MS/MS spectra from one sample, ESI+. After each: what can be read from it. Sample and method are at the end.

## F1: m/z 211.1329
peak_list = {155.0702: (100, "C8H11O3+ loss of C4H8"), 211.1328: (32, "C12H19O3+ (precursor)"), 137.0597: (19, "C8H9O2+ loss of C4H10O"), 109.0647: (14, "C7H9O+ loss of C5H10O2"), 133.1011: (12, "C10H13+ loss of C2H6O3"), 193.1221: (10, "C12H17O2+ loss of H2O"), 147.1168: (6, "C11H15+ loss of CH2O2 + H2O"), 151.1116: (5, "C10H15O+ loss of C2H4O2"), 175.1119: (5, "C12H15O+ loss of 2 H2O"), 149.0597: 4, 95.0491: 4, 165.1272: 3, 119.0491: 3, 81.0700: 3}
-> Ion C12H19O3+, likely [M+H]+ of C12H18O3; structure open. It comes off at 6.7 min.

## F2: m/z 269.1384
peak_list = {269.1382: (100, "C14H21O5+ (precursor)"), 251.1277: (54, "C14H19O4+ loss of H2O"), 167.0702: (30, "C9H11O3+ loss of C5H10O2"), 223.1327: (24, "C13H19O3+ loss of CH2O2"), 205.1222: (12, "C13H17O2+ loss of CH2O2 + H2O"), 127.0752: (9, "C7H11O2+ loss of C7H10O3"), 123.0803: 8, 197.0806: (8, "C10H13O4+ loss of C4H8O"), 233.1171: (8, "C14H17O3+ loss of 2 H2O"), 149.0596: (7, "C9H9O2+ loss of C5H12O3"), 139.0752: (7, "C8H11O2+ loss of C6H10O3"), 151.0388: (7, "C8H7O3+ loss of C6H14O2"), 207.1378: (6, "C13H19O2+ loss of CH2O3"), 185.0807: (6, "C9H13O4+ loss of C5H8O"), 97.0648: (5, "C6H9O+ loss of C8H12O4"), 179.0704: (4, "C10H11O3+ loss of C4H10O2"), 109.0648: (4, "C7H9O+ loss of C7H12O4"), 111.0804: (4, "C7H11O+ loss of C7H10O4"), 83.0492: (4, "C5H7O+ loss of C9H14O4"), 135.1167: (3, "C10H15+ loss of C4H6O5"), 159.1167: (3, "C12H15+ loss of C2H6O5"), 121.0648: (2, "C8H9O+ loss of C6H12O4"), 177.1274: (2, "C12H17O+ loss of C2H4O4"), 93.0699: (2, "C7H9+ loss of C7H12O5"), 123.0440: 2, 163.1116: 2, 81.0698: 2, 107.0853: 2}
-> The ion is C14H21O5+. It comes off at 6.5 min.

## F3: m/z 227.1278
peak_list = {169.0858: (100, "C9H13O3+ loss of C3H6O"), 109.0648: (71, "C7H9O+ loss of C5H10O3"), 123.0803: 65, 121.1011: (50, "C9H13+ loss of C3H6O4"), 139.1116: (27, "C9H15O+ loss of C3H4O3"), 167.1065: (18, "C10H15O2+ loss of C2H4O2"), 149.0960: (18, "C10H13O+ loss of C2H6O3"), 111.0439: (17, "C6H7O2+ loss of C6H12O2"), 81.0700: (15, "C6H9+ loss of C6H10O4"), 123.1166: (14, "C9H15+ loss of C3H4O4"), 191.1065: (13, "C12H15O2+ loss of 2 H2O"), 227.1274: (12, "C12H19O4+ (precursor)"), 163.1116: (12, "C11H15O+ loss of CH2O2 + H2O"), 209.1171: (11, "C12H17O3+ loss of H2O"), 107.0854: (10, "C8H11+ loss of C4H8O4"), 135.0802: (9, "C9H11O+ loss of C3H8O3"), 181.1224: (8, "C11H17O2+ loss of CH2O2"), 113.0596: (7, "C6H9O2+ loss of C6H10O2"), 95.0855: (7, "C7H11+ loss of C5H8O4"), 93.0699: (7, "C7H9+ loss of C5H10O4"), 97.0647: (6, "C6H9O+ loss of C6H10O3"), 141.0907: (5, "C8H13O2+ loss of C4H6O2"), 145.1009: (4, "C11H13+ loss of CH6O4"), 109.1010: 4, 111.0804: 4, 173.0961: 3, 135.1164: 3, 151.0749: 3}
-> Ion C12H19O4+, likely [M+H]+ of C12H18O4; structure open. It comes off at 6.6 min.

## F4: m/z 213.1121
peak_list = {107.0854: (100, "C8H11+ loss of C3H6O4"), 149.0960: (49, "C10H13O+ loss of CH2O2 + H2O"), 167.1066: (49, "C10H15O2+ loss of CH2O2"), 123.0803: 48, 109.1011: (39, "C8H13+ loss of C3H4O4"), 151.1116: (33, "C10H15O+ loss of CH2O3"), 99.0440: (25, "C5H7O2+ loss of C6H10O2"), 121.1010: (24, "C9H13+ loss of C2H4O4"), 84.9597: 19, 195.1014: (19, "C11H15O3+ loss of H2O"), 213.1115: (18, "C11H17O4+ (precursor)"), 137.0959: (13, "C9H13O+ loss of C2H4O3"), 111.0803: (13, "C7H11O+ loss of C4H6O3"), 177.0909: (12, "C11H13O2+ loss of 2 H2O"), 153.0908: (12, "C9H13O2+ loss of C2H4O2"), 143.9967: 11, 109.0647: (10, "C7H9O+ loss of C4H8O3"), 93.0699: (10, "C7H9+ loss of C4H8O4"), 97.0647: (8, "C6H9O+ loss of C5H8O3"), 149.1323: 8, 139.0751: (8, "C8H11O2+ loss of C3H6O2"), 195.1380: 8, 81.0700: (7, "C6H9+ loss of C5H8O4"), 113.0596: (7, "C6H9O2+ loss of C5H8O2"), 133.1011: (7, "C10H13+ loss of CH4O4"), 177.1272: 7, 95.0855: (6, "C7H11+ loss of C4H6O4"), 95.0491: (5, "C6H7O+ loss of C5H10O3")}
-> Ion C11H17O4+, likely [M+H]+ of C11H16O4; structure open. It comes off at 6.5 min.

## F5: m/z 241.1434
peak_list = {139.0752: (100, "C8H11O2+ loss of C5H10O2"), 157.0859: (90, "C8H13O3+ loss of C5H8O"), 111.0803: (30, "C7H11O+ loss of C6H10O3"), 185.0807: (20, "C9H13O4+ loss of C4H8"), 195.1377: (19, "C12H19O2+ loss of CH2O2"), 129.0908: (15, "C7H13O2+ loss of C6H8O2"), 83.0856: (11, "C6H11+ loss of C7H10O4"), 101.0233: (10, "C4H5O3+ loss of C9H16O"), 213.1483: (10, "C12H21O3+ loss of CO"), 123.0803: 9, 167.0701: (9, "C9H11O3+ loss of C4H10O"), 223.1329: (5, "C13H19O3+ loss of H2O"), 241.1429: (4, "C13H21O4+ (precursor)"), 121.1011: 4, 83.0491: 3, 223.1686: 3}
-> The ion is C13H21O4+. It comes off at 6.7 min.

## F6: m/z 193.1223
peak_list = {83.0492: (100, "C5H7O+ loss of C7H10O"), 193.1222: (69, "C12H17O2+ (precursor)"), 109.0647: (49, "C7H9O+ loss of C5H8O"), 107.0854: (41, "C8H11+ loss of C4H6O2"), 165.1273: (39, "C11H17O+ loss of CO"), 175.0753: 33, 147.1167: (31, "C11H15+ loss of CH2O2"), 121.1011: (26, "C9H13+ loss of C3H4O2"), 81.0700: (20, "C6H9+ loss of C6H8O2"), 147.0803: (19, "C10H11O+ loss of C2H6O"), 175.1114: (14, "C12H15O+ loss of H2O"), 119.0853: (14, "C9H11+ loss of C3H6O2"), 123.0804: 12, 137.0596: (10, "C8H9O2+ loss of C4H8"), 93.0699: (10, "C7H9+ loss of C5H8O2"), 105.0698: (9, "C8H9+ loss of C4H8O2"), 87.0442: (9, "C4H7O2+ loss of C8H10"), 95.0856: (8, "C7H11+ loss of C5H6O2"), 137.1324: (8, "C10H17+ loss of C2O2"), 149.1320: (8, "C11H17+ loss of CO2"), 135.0804: (7, "C9H11O+ loss of C3H6O"), 133.1010: (6, "C10H13+ loss of C2H4O2"), 107.9598: 5, 151.1114: (5, "C10H15O+ loss of C2H2O"), 79.0544: (5, "C6H7+ loss of C6H10O2"), 91.0541: (4, "C7H7+ loss of C5H10O2"), 123.1165: 3, 151.0751: 3}
-> The ion is C12H17O2+. It comes off at 6.5 min.

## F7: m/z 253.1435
peak_list = {253.1432: (100, "C14H21O4+ (precursor)"), 207.1015: (21, "C12H15O3+ loss of C2H6O"), 83.0492: (20, "C5H7O+ loss of C9H14O3"), 123.0803: 15, 137.0961: (12, "C9H13O+ loss of C5H8O3"), 235.1330: (12, "C14H19O3+ loss of H2O"), 153.0913: (11, "C9H13O2+ loss of C5H8O2"), 235.0969: 11, 193.1218: (10, "C12H17O2+ loss of C2H4O2"), 207.1377: (9, "C13H19O2+ loss of CH2O2"), 195.1019: (9, "C11H15O3+ loss of C3H6O"), 197.0805: (8, "C10H13O4+ loss of C4H8"), 175.1115: (8, "C12H15O+ loss of C2H6O3"), 109.1010: (7, "C8H13+ loss of C6H8O4"), 97.0648: (7, "C6H9O+ loss of C8H12O3"), 107.0857: (7, "C8H11+ loss of C6H10O4"), 109.0647: (7, "C7H9O+ loss of C7H12O3"), 113.0598: (6, "C6H9O2+ loss of C8H12O2"), 151.1118: (6, "C10H15O+ loss of C4H6O3"), 133.1011: (6, "C10H13+ loss of C4H8O4"), 121.1008: (6, "C9H13+ loss of C5H8O4"), 119.0853: (6, "C9H11+ loss of C5H10O4"), 95.0854: (6, "C7H11+ loss of C7H10O4"), 217.1228: (6, "C14H17O2+ loss of 2 H2O"), 135.0806: (6, "C9H11O+ loss of C5H10O3"), 125.0596: (6, "C7H9O2+ loss of C7H12O2"), 161.0960: (5, "C11H13O+ loss of C3H8O3"), 147.1165: (5, "C11H15+ loss of C3H6O4")}
-> The ion is C14H21O4+. It comes off at 6.5 min.

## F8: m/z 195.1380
peak_list = {137.0960: (100, "C9H13O+ loss of C3H6O"), 121.1011: (63, "C9H13+ loss of C3H6O2"), 195.1377: (44, "C12H19O2+ (precursor)"), 177.1273: (31, "C12H17O+ loss of H2O"), 149.1325: (21, "C11H17+ loss of CH2O2"), 89.0597: 16, 111.0804: (16, "C7H11O+ loss of C5H8O"), 135.1166: (15, "C10H15+ loss of C2H4O2"), 119.0855: (14, "C9H11+ loss of C3H8O2"), 107.0855: (12, "C8H11+ loss of C4H8O2"), 93.0699: (10, "C7H9+ loss of C5H10O2"), 109.1011: (10, "C8H13+ loss of C4H6O2"), 85.0648: (9, "C5H9O+ loss of C7H10O"), 159.1167: (8, "C12H15+ loss of 2 H2O"), 153.1273: (5, "C10H17O+ loss of C2H2O"), 133.0859: 4, 95.0854: 4, 177.0919: 4, 138.0659: 3, 149.0961: 3}
-> The ion is C12H19O2+. It comes off at 6.7 min.

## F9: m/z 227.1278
peak_list = {169.0858: (100, "C9H13O3+ loss of C3H6O"), 123.0803: 71, 109.0647: (65, "C7H9O+ loss of C5H10O3"), 121.1011: (53, "C9H13+ loss of C3H6O4"), 149.0961: (27, "C10H13O+ loss of C2H6O3"), 139.1116: (27, "C9H15O+ loss of C3H4O3"), 227.1274: (20, "C12H19O4+ (precursor)"), 111.0441: (19, "C6H7O2+ loss of C6H12O2"), 191.1064: (19, "C12H15O2+ loss of 2 H2O"), 167.1066: (19, "C10H15O2+ loss of C2H4O2"), 81.0700: (15, "C6H9+ loss of C6H10O4"), 163.1116: (14, "C11H15O+ loss of CH2O2 + H2O"), 123.1167: (13, "C9H15+ loss of C3H4O4"), 209.1173: (12, "C12H17O3+ loss of H2O"), 107.0854: (12, "C8H11+ loss of C4H8O4"), 135.0803: (10, "C9H11O+ loss of C3H8O3"), 113.0595: (9, "C6H9O2+ loss of C6H10O2"), 181.1224: (9, "C11H17O2+ loss of CH2O2"), 109.1011: (9, "C8H13+ loss of C4H6O4"), 93.0698: (8, "C7H9+ loss of C5H10O4"), 145.1013: (8, "C11H13+ loss of CH6O4"), 141.0906: (7, "C8H13O2+ loss of C4H6O2"), 95.0854: (7, "C7H11+ loss of C5H8O4"), 97.0646: (6, "C6H9O+ loss of C6H10O3"), 209.1540: 6, 111.0799: (5, "C7H11O+ loss of C5H8O3"), 125.0959: (5, "C8H13O+ loss of C4H6O3"), 173.0965: (5, "C12H13O+ loss of 3 H2O")}
-> Ion C12H19O4+, likely [M+H]+ of C12H18O4; structure open. It comes off at 6.7 min.

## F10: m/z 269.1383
peak_list = {269.1381: (100, "C14H21O5+ (precursor)"), 251.1276: (55, "C14H19O4+ loss of H2O"), 169.0858: (32, "C9H13O3+ loss of C5H8O2"), 123.0804: 26, 167.0704: (24, "C9H11O3+ loss of C5H10O2"), 170.0893: 24, 223.1328: (23, "C13H19O3+ loss of CH2O2"), 109.0648: (20, "C7H9O+ loss of C7H12O4"), 121.1010: (12, "C9H13+ loss of C5H8O5"), 165.0908: (12, "C10H13O2+ loss of C4H8O3"), 205.1219: (12, "C13H17O2+ loss of CH2O2 + H2O"), 233.1169: (12, "C14H17O3+ loss of 2 H2O"), 97.0648: (12, "C6H9O+ loss of C8H12O4"), 228.1308: 12, 127.0754: (10, "C7H11O2+ loss of C7H10O3"), 111.0803: (9, "C7H11O+ loss of C7H10O4"), 233.1527: 7, 191.1068: (7, "C12H15O2+ loss of C2H6O3"), 163.1121: (7, "C11H15O+ loss of C3H6O4"), 197.0807: (7, "C10H13O4+ loss of C4H8O"), 111.0439: (7, "C6H7O2+ loss of C8H14O3"), 151.0752: (7, "C9H11O2+ loss of C5H10O3"), 81.0700: (7, "C6H9+ loss of C8H12O5"), 113.0596: (7, "C6H9O2+ loss of C8H12O3"), 149.0963: (7, "C10H13O+ loss of C4H8O4"), 251.0900: 7, 149.0596: (7, "C9H9O2+ loss of C5H12O3"), 93.0699: (7, "C7H9+ loss of C7H12O5")}
-> The ion is C14H21O5+. It comes off at 6.6 min.

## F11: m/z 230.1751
peak_list = {212.1644: (100, "C12H22NO2+ loss of H2O"), 166.1589: (24, "C11H20N+ loss of CH2O2 + H2O"), 149.1324: (19, "C11H17+ loss of CH7NO3"), 167.1429: (8, "C11H19O+ loss of CH5NO2"), 83.0856: (7, "C6H11+ loss of C6H13NO3"), 184.1695: (6, "C11H22NO+ loss of CH2O2"), 194.1537: (6, "C12H20NO+ loss of 2 H2O"), 93.0699: (5, "C7H9+ loss of C5H15NO3"), 107.0854: (5, "C8H11+ loss of C4H13NO3"), 81.0700: (4, "C6H9+ loss of C6H15NO3"), 159.1167: 3, 121.1010: 3, 111.0804: 3}
-> Ion C12H24NO3+, likely [M+H]+ of C12H23NO3; structure open. Likely class: Fatty Acyls. It comes off at 6.6 min.
Possible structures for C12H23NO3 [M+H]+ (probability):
  12-amino-12-oxododecanoic acid, NC(=O)CCCCCCCCCCC(=O)O (in silico) (0.21)
  none of these (0.79)

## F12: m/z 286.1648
peak_list = {123.0803: 100, 167.1066: (52, "C10H15O2+ loss of C4H9NO3"), 139.0751: (30, "C8H11O2+ loss of C6H13NO3"), 111.0439: (21, "C6H7O2+ loss of C8H17NO3"), 269.1379: (19, "C14H21O5+ loss of NH3"), 121.1010: (14, "C9H13+ loss of C5H11NO5"), 149.0959: (13, "C10H13O+ loss of C4H11NO4"), 141.0908: (13, "C8H13O2+ loss of C6H11NO3"), 209.1172: (12, "C12H17O3+ loss of C2H7NO2"), 251.1273: (12, "C14H19O4+ loss of H2O + NH3"), 163.1118: (11, "C11H15O+ loss of C3H9NO4"), 137.0959: (10, "C9H13O+ loss of C5H11NO4"), 179.1064: (10, "C11H15O2+ loss of C3H9NO3"), 107.0855: (10, "C8H11+ loss of C6H13NO5"), 191.1064: (9, "C12H15O2+ loss of C2H9NO3"), 251.1642: 8, 153.0908: (7, "C9H13O2+ loss of C5H11NO3"), 211.0965: (7, "C11H15O4+ loss of C3H9NO"), 223.1326: (7, "C13H19O3+ loss of CH5NO2"), 123.1167: (6, "C9H15+ loss of C5H9NO5"), 139.1114: (6, "C9H15O+ loss of C5H9NO4"), 109.0648: (6, "C7H9O+ loss of C7H15NO4"), 173.0961: (5, "C12H13O+ loss of C2H11NO4"), 135.1165: (5, "C10H15+ loss of C4H9NO5"), 195.1012: (5, "C11H15O3+ loss of C3H9NO2"), 233.1180: (5, "C14H17O3+ loss of 2 H2O + NH3"), 135.0804: (4, "C9H11O+ loss of C5H13NO4"), 205.1222: (4, "C13H17O2+ loss of CH7NO3")}
-> Ion C14H24NO5+, likely [M+NH4]+ of C14H20O5; structure open. It comes off at 6.5 min.

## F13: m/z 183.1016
peak_list = {123.0803: 100, 95.0855: (27, "C7H11+ loss of C3H4O3"), 113.9636: 17, 137.0960: (14, "C9H13O+ loss of CH2O2"), 183.1015: (10, "C10H15O3+ (precursor)"), 119.0854: (8, "C9H11+ loss of CH2O2 + H2O"), 131.9742: 7, 165.0909: (6, "C10H13O2+ loss of H2O"), 159.9691: 5, 121.1011: (4, "C9H13+ loss of CH2O3"), 141.9586: 4, 154.9901: 4, 125.0596: 3}
-> The ion is C10H15O3+. It comes off at 6.7 min.

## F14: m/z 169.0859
peak_list = {109.0648: (100, "C7H9O+ loss of C2H4O2"), 123.0804: 42, 81.0700: (36, "C6H9+ loss of C3H4O3"), 169.0858: (20, "C9H13O3+ (precursor)"), 111.0440: (11, "C6H7O2+ loss of C3H6O"), 141.0909: (5, "C8H13O2+ loss of CO"), 123.1165: 5, 109.1011: 5, 127.0753: (5, "C7H11O2+ loss of C2H2O"), 79.0543: (4, "C6H7+ loss of C3H6O3"), 128.1067: 4, 90.0630: 4, 151.0750: 4, 99.0804: 3, 95.0851: 3, 89.0596: 3}
-> The ion is C9H13O3+. May be an in-source fragment of F9. It comes off at 6.6 min.

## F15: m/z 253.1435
peak_list = {151.0753: (100, "C9H11O2+ loss of C5H10O2"), 235.1328: (13, "C14H19O3+ loss of H2O"), 123.0803: 10, 253.1431: (5, "C14H21O4+ (precursor)"), 95.0855: 4, 207.1380: 3}
-> Ion C14H21O4+, likely [M+H]+ of C14H20O4; structure open. It comes off at 6.7 min.

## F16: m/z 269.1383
peak_list = {123.0803: 100, 251.1275: (46, "C14H19O4+ loss of H2O"), 233.1171: (42, "C14H17O3+ loss of 2 H2O"), 139.0752: (25, "C8H11O2+ loss of C6H10O3"), 121.1010: (23, "C9H13+ loss of C5H8O5"), 269.1380: (19, "C14H21O5+ (precursor)"), 191.1064: (18, "C12H15O2+ loss of C2H6O3"), 149.0960: (18, "C10H13O+ loss of C4H8O4"), 205.1221: (18, "C13H17O2+ loss of CH2O2 + H2O"), 163.1116: (17, "C11H15O+ loss of C3H6O4"), 107.0854: (16, "C8H11+ loss of C6H10O5"), 187.1115: (15, "C13H15O+ loss of CH6O4"), 151.0752: (14, "C9H11O2+ loss of C5H10O3"), 109.0647: (13, "C7H9O+ loss of C7H12O4"), 189.1272: (12, "C13H17O+ loss of CH4O4"), 167.1067: (12, "C10H15O2+ loss of C4H6O3"), 111.0440: (11, "C6H7O2+ loss of C8H14O3"), 145.1010: (11, "C11H13+ loss of C3H8O5"), 159.1168: (10, "C12H15+ loss of C2H6O5"), 169.0860: (10, "C9H13O3+ loss of C5H8O2"), 137.0960: (10, "C9H13O+ loss of C5H8O4"), 209.1171: (9, "C12H17O3+ loss of C2H4O2"), 97.0648: (9, "C6H9O+ loss of C8H12O4"), 211.0963: (9, "C11H15O4+ loss of C3H6O"), 161.1324: (9, "C12H17+ loss of C2H4O5"), 147.1165: (8, "C11H15+ loss of C3H6O5"), 119.0855: (8, "C9H11+ loss of C5H10O5"), 227.1277: (8, "C12H19O4+ loss of C2H2O")}
-> The ion is C14H21O5+. It comes off at 6.7 min.

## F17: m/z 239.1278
peak_list = {193.1221: (100, "C12H17O2+ loss of CH2O2"), 155.0702: (79, "C8H11O3+ loss of C5H8O"), 239.1274: (32, "C13H19O4+ (precursor)"), 123.0804: 28, 83.0491: (27, "C5H7O+ loss of C8H12O3"), 181.0857: (27, "C10H13O3+ loss of C3H6O"), 109.0648: (22, "C7H9O+ loss of C6H10O3"), 127.0752: (18, "C7H11O2+ loss of C6H8O2"), 221.1165: (18, "C13H17O3+ loss of H2O"), 221.0813: 16, 179.1067: (15, "C11H15O2+ loss of C2H4O2"), 163.0752: (14, "C10H11O2+ loss of C3H8O2"), 147.1166: (11, "C11H15+ loss of C2H4O4"), 107.0854: (11, "C8H11+ loss of C5H8O4"), 211.1327: (11, "C12H19O3+ loss of CO"), 111.0806: (10, "C7H11O+ loss of C6H8O3"), 175.1116: (10, "C12H15O+ loss of CH2O2 + H2O"), 133.1012: (10, "C10H13+ loss of C3H6O4"), 121.1008: (10, "C9H13+ loss of C4H6O4"), 85.0286: (9, "C4H5O2+ loss of C9H14O2"), 221.1526: 9, 81.0699: (8, "C6H9+ loss of C7H10O4"), 165.1277: (8, "C11H17O+ loss of C2H2O3"), 137.0961: (8, "C9H13O+ loss of C4H6O3"), 161.0961: (8, "C11H13O+ loss of C2H6O3"), 119.0856: (8, "C9H11+ loss of C4H8O4"), 207.0829: 7, 135.0802: (7, "C9H11O+ loss of C4H8O3")}
-> The ion is C13H19O4+. It comes off at 6.5 min.

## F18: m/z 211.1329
peak_list = {155.0702: (100, "C8H11O3+ loss of C4H8"), 193.1221: (87, "C12H17O2+ loss of H2O"), 211.1327: (73, "C12H19O3+ (precursor)"), 151.1117: (57, "C10H15O+ loss of C2H4O2"), 123.1167: (55, "C9H15+ loss of C3H4O3"), 165.1271: (39, "C11H17O+ loss of CH2O2"), 83.0492: (37, "C5H7O+ loss of C7H12O2"), 149.0599: (36, "C9H9O2+ loss of C3H10O"), 107.0853: (32, "C8H11+ loss of C4H8O3"), 147.1165: (28, "C11H15+ loss of CH2O2 + H2O"), 169.1224: (25, "C10H17O2+ loss of C2H2O"), 109.0648: (24, "C7H9O+ loss of C5H10O2"), 105.0334: (24, "C7H5O+ loss of C5H14O2"), 153.0911: (21, "C9H13O2+ loss of C3H6O"), 137.0598: (21, "C8H9O2+ loss of C4H10O"), 109.1011: (20, "C8H13+ loss of C4H6O3"), 123.0804: 19, 165.0910: (18, "C10H13O2+ loss of C2H6O"), 93.0698: (17, "C7H9+ loss of C5H10O3"), 170.0891: 17, 175.1116: (17, "C12H15O+ loss of 2 H2O"), 135.0803: (17, "C9H11O+ loss of C3H8O2"), 133.1008: (17, "C10H13+ loss of C2H6O3"), 81.0699: (15, "C6H9+ loss of C6H10O3"), 95.0855: (14, "C7H11+ loss of C5H8O3"), 121.1012: (14, "C9H13+ loss of C3H6O3"), 113.0593: (13, "C6H9O2+ loss of C6H10O"), 151.0751: (12, "C9H11O2+ loss of C3H8O")}
-> The ion is C12H19O3+. It comes off at 6.5 min.

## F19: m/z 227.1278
peak_list = {169.0858: (100, "C9H13O3+ loss of C3H6O"), 109.0647: (91, "C7H9O+ loss of C5H10O3"), 123.0803: 27, 81.0700: (12, "C6H9+ loss of C6H10O4"), 111.0440: (9, "C6H7O2+ loss of C6H12O2"), 141.0908: (7, "C8H13O2+ loss of C4H6O2")}
-> The ion is C12H19O4+. It comes off at 6.5 min.

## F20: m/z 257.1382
peak_list = {193.1221: (100, "C12H17O2+ loss of CH2O2 + H2O"), 239.1276: (80, "C13H19O4+ loss of H2O"), 155.0701: (45, "C8H11O3+ loss of C5H10O2"), 211.1327: (42, "C12H19O3+ loss of CH2O2"), 83.0492: (33, "C5H7O+ loss of C8H14O4"), 127.0752: (23, "C7H11O2+ loss of C6H10O3"), 147.1166: (17, "C11H15+ loss of C2H6O5"), 221.1172: (17, "C13H17O3+ loss of 2 H2O"), 111.0803: (15, "C7H11O+ loss of C6H10O4"), 109.0647: (11, "C7H9O+ loss of C6H12O4"), 175.1116: (10, "C12H15O+ loss of CH6O4"), 107.0854: (9, "C8H11+ loss of C5H10O5"), 165.1273: (6, "C11H17O+ loss of C2H4O4"), 151.1115: (6, "C10H15O+ loss of C3H6O4"), 165.0544: 5, 133.1010: (5, "C10H13+ loss of C3H8O5"), 81.0699: (5, "C6H9+ loss of C7H12O5"), 179.1064: (4, "C11H15O2+ loss of C2H6O3"), 169.0493: (4, "C8H9O4+ loss of C5H12O"), 139.0751: (4, "C8H11O2+ loss of C5H10O3"), 135.1166: (4, "C10H15+ loss of C3H6O5"), 137.0597: 4, 121.1011: 4}
-> The ion is C13H21O5+. It comes off at 6.5 min.

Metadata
MS platform: Q Exactive
Run type: blank
Dataset: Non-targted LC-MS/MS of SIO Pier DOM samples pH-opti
